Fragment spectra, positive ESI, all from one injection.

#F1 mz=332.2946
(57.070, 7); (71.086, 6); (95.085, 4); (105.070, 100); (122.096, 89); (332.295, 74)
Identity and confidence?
Ion C22H38NO+, likely [M+H]+ of C22H37NO; structure open. Class: Fatty Acyls. (p = 0.99). Observed at 491 s.
Fragment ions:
- 57.070 C4H9+
- 71.086 C5H11+
- 95.085 C7H11+
- 105.070 C8H9+
- 122.096 C8H12N+
- 332.295 C22H38NO+ precursor
Candidates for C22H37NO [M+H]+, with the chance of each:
- phenylethylamide 331, CCCCCCCCCCCCCC(=O)NCCc1ccccc1 30%
- other 70%

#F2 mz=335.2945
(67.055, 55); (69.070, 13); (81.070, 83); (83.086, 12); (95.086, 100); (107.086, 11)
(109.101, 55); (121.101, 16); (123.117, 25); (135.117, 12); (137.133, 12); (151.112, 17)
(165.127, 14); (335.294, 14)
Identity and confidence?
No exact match. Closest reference: FA 18:3 ethyl ester ([M+H]+ 307.2632), shifted by +28.0313 (+C2H4). Likely C22H38O2, observed as [M+H]+. Most simply C2H4 more (chain two carbons longer, or two methyls), position undetermined. Observed at 495 s.
Fragment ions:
- 67.055 C5H7+
- 69.070 C5H9+
- 81.070 C6H9+
- 83.086 C6H11+
- 95.086 C7H11+
- 107.086 C8H11+
- 109.101 C8H13+
- 121.101 C9H13+
- 123.117 C9H15+
- 135.117 C10H15+
- 137.133 C10H17+
- 151.112 C10H15O+
- 165.127 C11H17O+
- 335.294 C22H39O2+ precursor

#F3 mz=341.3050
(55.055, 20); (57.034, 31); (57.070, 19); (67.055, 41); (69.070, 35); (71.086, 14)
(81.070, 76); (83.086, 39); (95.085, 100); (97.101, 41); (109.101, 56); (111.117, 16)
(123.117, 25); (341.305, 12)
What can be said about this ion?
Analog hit: MG 18:1 | [M+H-H2O]+ | delta +2.0157 | +H2. Ion formula C21H41O3+. Most simply two more hydrogens (a reduced form), position undetermined. The formula is firmer than the structure. Observed at 489 s.
Fragment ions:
- 55.055 C4H7+
- 57.034 C3H5O+
- 57.070 C4H9+
- 67.055 C5H7+
- 69.070 C5H9+
- 71.086 C5H11+
- 81.070 C6H9+
- 83.086 C6H11+
- 95.085 C7H11+
- 97.101 C7H13+
- 109.101 C8H13+
- 111.117 C8H15+
- 123.117 C9H15+
- 341.305 C21H41O3+ precursor

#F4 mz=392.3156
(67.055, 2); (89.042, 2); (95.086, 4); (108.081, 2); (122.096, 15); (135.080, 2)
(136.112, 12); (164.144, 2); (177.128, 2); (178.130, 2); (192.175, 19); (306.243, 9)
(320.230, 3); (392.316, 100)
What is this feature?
The ion is C24H42NO3+. (p = 0.96). Observed at 479 s.
Fragment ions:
- 67.055 C5H7+
- 95.086 C7H11+
- 108.081 C7H10N+
- 122.096 C8H12N+
- 135.080 C9H11O+
- 136.112 C9H14N+
- 164.144 C11H18N+
- 177.128 C12H17O+
- 192.175 C13H22N+
- 306.243 C19H32NO2+
- 392.316 C24H42NO3+ precursor

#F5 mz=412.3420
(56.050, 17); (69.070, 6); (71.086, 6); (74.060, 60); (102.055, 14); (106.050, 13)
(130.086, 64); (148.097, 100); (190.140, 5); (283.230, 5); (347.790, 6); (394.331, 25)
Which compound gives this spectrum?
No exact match. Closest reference: FA 18:1 amide of homoserine ([M+H]+ 384.3108), shifted by +28.0313 (+C2H4). Ion C24H46NO4+, neutral C24H45NO4. Probably C2H4 more (chain two carbons longer, or two methyls); the site is not known. The formula is firmer than the structure. Observed at 491 s.
Fragment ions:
- 56.050 C3H6N+
- 69.070 C5H9+
- 71.086 C5H11+
- 74.060 C3H8NO+
- 102.055 C4H8NO2+
- 130.086 C6H12NO2+
- 148.097 C6H14NO3+
- 394.331 C24H44NO3+

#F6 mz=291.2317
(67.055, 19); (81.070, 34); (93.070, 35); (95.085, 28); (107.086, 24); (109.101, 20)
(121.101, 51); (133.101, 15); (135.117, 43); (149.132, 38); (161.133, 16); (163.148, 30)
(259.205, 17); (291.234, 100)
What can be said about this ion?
Unassigned. Observed at 490 s.

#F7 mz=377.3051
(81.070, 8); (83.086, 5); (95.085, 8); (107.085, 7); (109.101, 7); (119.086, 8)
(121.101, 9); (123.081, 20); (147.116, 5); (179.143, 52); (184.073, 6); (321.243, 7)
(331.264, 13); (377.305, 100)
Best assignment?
Ion C24H41O3+, likely [M+H]+ of C24H40O3; structure open. Class: Fatty Acyls. (p = 0.85). Observed at 484 s.
Fragment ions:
- 81.070 C6H9+
- 83.086 C6H11+
- 95.085 C7H11+
- 107.085 C8H11+
- 109.101 C8H13+
- 119.086 C9H11+
- 121.101 C9H13+
- 123.081 C8H11O+
- 147.116 C11H15+
- 179.143 C12H19O+
- 321.243 C20H33O3+
- 331.264 C22H35O2+
- 377.305 C24H41O3+ precursor
Candidates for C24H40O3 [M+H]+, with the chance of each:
- CCCCCc1oc(C=CCCCCCCCCC(=O)OCC)c(C)c1C (in silico) 16%
- other 84%

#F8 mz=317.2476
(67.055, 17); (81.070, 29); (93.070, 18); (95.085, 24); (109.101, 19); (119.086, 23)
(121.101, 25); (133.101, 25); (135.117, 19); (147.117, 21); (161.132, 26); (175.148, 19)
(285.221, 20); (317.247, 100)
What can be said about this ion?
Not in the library, but it fragments like FA 20:5 ethyl ester offset by -14.0157 = -CH2. Ion C21H33O2+, neutral C21H32O2. Likely change: one CH2 fewer (demethylated form or lower homolog). Observed at 504 s.
Fragment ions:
- 67.055 C5H7+
- 81.070 C6H9+
- 93.070 C7H9+
- 95.085 C7H11+
- 109.101 C8H13+
- 119.086 C9H11+
- 121.101 C9H13+
- 133.101 C10H13+
- 135.117 C10H15+
- 147.117 C11H15+
- 161.132 C12H17+
- 175.148 C13H19+
- 285.221 C20H29O+
- 317.247 C21H33O2+ precursor

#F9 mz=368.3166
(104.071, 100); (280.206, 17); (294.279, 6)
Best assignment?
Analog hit: FA 18:1 amide of valine | [M+H]+ | delta -14.0157 | -CH2. Formula C22H41NO3, [M+H]+. Most simply one CH2 fewer (demethylated form or lower homolog), position undetermined. The scaffold is a hypothesis. Observed at 499 s.
Fragment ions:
- 104.071 C4H10NO2+

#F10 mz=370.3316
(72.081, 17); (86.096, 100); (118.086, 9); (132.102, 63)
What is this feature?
Ion C22H44NO3+, likely [M+H]+ of C22H43NO3; structure open. Class: Carboxylic acids and derivatives. (p = 1.00). Observed at 494 s.
Fragment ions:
- 72.081 C4H10N+
- 86.096 C5H12N+
- 118.086 C5H12NO2+
- 132.102 C6H14NO2+
Candidates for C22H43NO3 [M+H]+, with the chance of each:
- Leu-C16:0, CCCCCCCCCCCCCCCC(=O)NC(CC(C)C)C(=O)O 30%
- N-Palmitoyl isoleucine, CCCCCCCCCCCCCCCC(=O)NC(C(=O)O)C(C)CC 9%
- other 61%

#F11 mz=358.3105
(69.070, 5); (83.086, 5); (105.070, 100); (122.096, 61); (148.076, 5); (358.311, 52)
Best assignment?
Ion C24H40NO+, likely [M+H]+ of C24H39NO; structure open. (p = 0.95). Observed at 500 s.
Fragment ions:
- 69.070 C5H9+
- 83.086 C6H11+
- 105.070 C8H9+
- 122.096 C8H12N+
- 148.076 C9H10NO+
- 358.311 C24H40NO+ precursor

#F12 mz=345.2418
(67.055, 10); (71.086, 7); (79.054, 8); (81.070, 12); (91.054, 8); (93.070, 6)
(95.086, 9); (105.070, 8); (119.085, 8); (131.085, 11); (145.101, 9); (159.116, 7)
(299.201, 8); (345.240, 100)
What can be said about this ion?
Not annotated. Observed at 484 s.

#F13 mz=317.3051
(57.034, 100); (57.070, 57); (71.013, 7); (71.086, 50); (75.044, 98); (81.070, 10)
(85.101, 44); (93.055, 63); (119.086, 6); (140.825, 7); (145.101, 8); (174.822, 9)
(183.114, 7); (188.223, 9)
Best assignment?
Tentative: MG O-16:0 (C19H40O3, [M+H]+). The spectrum gives chain length, not branching or attachment site. Class: ether monoacylglycerol. Observed at 494 s.
Fragment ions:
- 57.034 C3H5O+
- 57.070 C4H9+
- 71.086 C5H11+
- 75.044 C3H7O2+
- 85.101 C6H13+
- 93.055 C3H9O3+

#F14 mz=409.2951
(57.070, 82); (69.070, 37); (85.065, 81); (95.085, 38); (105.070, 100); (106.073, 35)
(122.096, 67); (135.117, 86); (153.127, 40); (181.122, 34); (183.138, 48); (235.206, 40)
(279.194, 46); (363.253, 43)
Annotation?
The ion is C24H41O5+. (p = 0.96). Observed at 498 s.
Fragment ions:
- 57.070 C4H9+
- 69.070 C5H9+
- 85.065 C5H9O+
- 95.085 C7H11+
- 105.070 C8H9+
- 135.117 C10H15+
- 153.127 C10H17O+
- 181.122 C11H17O2+
- 183.138 C11H19O2+
- 235.206 C16H27O+
- 279.194 C17H27O3+
- 363.253 C22H35O4+

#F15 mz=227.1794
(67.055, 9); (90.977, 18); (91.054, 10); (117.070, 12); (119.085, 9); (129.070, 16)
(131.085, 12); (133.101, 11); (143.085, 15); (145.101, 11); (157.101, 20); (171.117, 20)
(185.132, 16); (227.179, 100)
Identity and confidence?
The ion is C17H23+. (p = 1.00). Observed at 483 s.
Fragment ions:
- 67.055 C5H7+
- 91.054 C7H7+
- 117.070 C9H9+
- 119.085 C9H11+
- 129.070 C10H9+
- 131.085 C10H11+
- 133.101 C10H13+
- 143.085 C11H11+
- 145.101 C11H13+
- 157.101 C12H13+
- 171.117 C13H15+
- 185.132 C14H17+
- 227.179 C17H23+ precursor

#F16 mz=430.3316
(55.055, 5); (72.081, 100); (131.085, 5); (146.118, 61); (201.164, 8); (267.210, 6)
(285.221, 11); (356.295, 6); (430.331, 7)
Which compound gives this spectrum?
The ion is C27H44NO3+. (p = 0.94). Observed at 492 s.
Fragment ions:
- 55.055 C4H7+
- 72.081 C4H10N+
- 131.085 C10H11+
- 146.118 C7H16NO2+
- 201.164 C15H21+
- 267.210 C20H27+
- 285.221 C20H29O+
- 356.295 C24H38NO+
- 430.331 C27H44NO3+ precursor

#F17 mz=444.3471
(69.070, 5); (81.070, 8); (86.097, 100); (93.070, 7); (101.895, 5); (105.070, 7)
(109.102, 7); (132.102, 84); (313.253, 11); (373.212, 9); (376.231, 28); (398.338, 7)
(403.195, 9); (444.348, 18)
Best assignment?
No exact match. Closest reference: FA 22:3 amide of leucine ([M+H]+ 448.3785), shifted by -4.0313 (-H4). Likely C28H45NO3, observed as [M+H]+. The scaffold is a hypothesis. Observed at 479 s.
Fragment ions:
- 81.070 C6H9+
- 86.097 C5H12N+
- 93.070 C7H9+
- 105.070 C8H9+
- 109.102 C8H13+
- 132.102 C6H14NO2+
- 313.253 C22H33O+
- 444.348 C28H46NO3+ precursor

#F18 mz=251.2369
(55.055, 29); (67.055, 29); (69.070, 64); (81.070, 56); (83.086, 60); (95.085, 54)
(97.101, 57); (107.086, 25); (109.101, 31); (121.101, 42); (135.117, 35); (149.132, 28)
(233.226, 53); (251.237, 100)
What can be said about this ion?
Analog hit: FA 16:1 | [M+H-H2O]+ | delta +14.0157 | +CH2. That gives C17H31O+. Likely change: one more CH2 (methylated form or homolog). Observed at 485 s.
Fragment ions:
- 55.055 C4H7+
- 67.055 C5H7+
- 69.070 C5H9+
- 81.070 C6H9+
- 83.086 C6H11+
- 95.085 C7H11+
- 97.101 C7H13+
- 107.086 C8H11+
- 109.101 C8H13+
- 121.101 C9H13+
- 135.117 C10H15+
- 149.132 C11H17+
- 233.226 C17H29+
- 251.237 C17H31O+ precursor

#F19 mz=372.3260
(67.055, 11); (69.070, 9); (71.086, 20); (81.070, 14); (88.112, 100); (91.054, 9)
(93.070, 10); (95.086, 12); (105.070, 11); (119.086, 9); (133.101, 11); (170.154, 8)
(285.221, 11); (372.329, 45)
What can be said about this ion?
The ion is C25H42NO+. Class: Fatty Acyls. (p = 1.00). Observed at 491 s.
Fragment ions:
- 67.055 C5H7+
- 69.070 C5H9+
- 71.086 C5H11+
- 81.070 C6H9+
- 88.112 C5H14N+
- 91.054 C7H7+
- 93.070 C7H9+
- 95.086 C7H11+
- 105.070 C8H9+
- 119.086 C9H11+
- 133.101 C10H13+
- 170.154 C10H20NO+
- 285.221 C20H29O+
- 372.329 C25H42NO+ precursor
Candidates, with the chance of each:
- amylamine-C20:5, CCC=CCC=CCC=CCC=CCC=CCCCC(=O)NCCCCC as [M+H]+ 7%
- CCCCCNC(=O)CCCC=CCC=CCC=CC=CC(O)CCCCC as [M+H-H2O]+ (in silico) 6%
- other 87%

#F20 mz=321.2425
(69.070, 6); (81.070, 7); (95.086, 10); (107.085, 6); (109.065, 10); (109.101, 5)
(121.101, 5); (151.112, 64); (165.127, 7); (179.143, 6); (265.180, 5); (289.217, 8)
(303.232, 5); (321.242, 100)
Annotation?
Level 3: related to FA 18:4 ethyl ester, with +O (+15.9949 Da). Formula C20H32O3, [M+H]+. The link is tentative. Observed at 496 s.
Fragment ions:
- 69.070 C5H9+
- 81.070 C6H9+
- 95.086 C7H11+
- 107.085 C8H11+
- 109.065 C7H9O+
- 109.101 C8H13+
- 121.101 C9H13+
- 151.112 C10H15O+
- 165.127 C11H17O+
- 179.143 C12H19O+
- 321.242 C20H33O3+ precursor

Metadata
Source given for the study: environmental samples
Mass spectrometer: Q Exactive
Method: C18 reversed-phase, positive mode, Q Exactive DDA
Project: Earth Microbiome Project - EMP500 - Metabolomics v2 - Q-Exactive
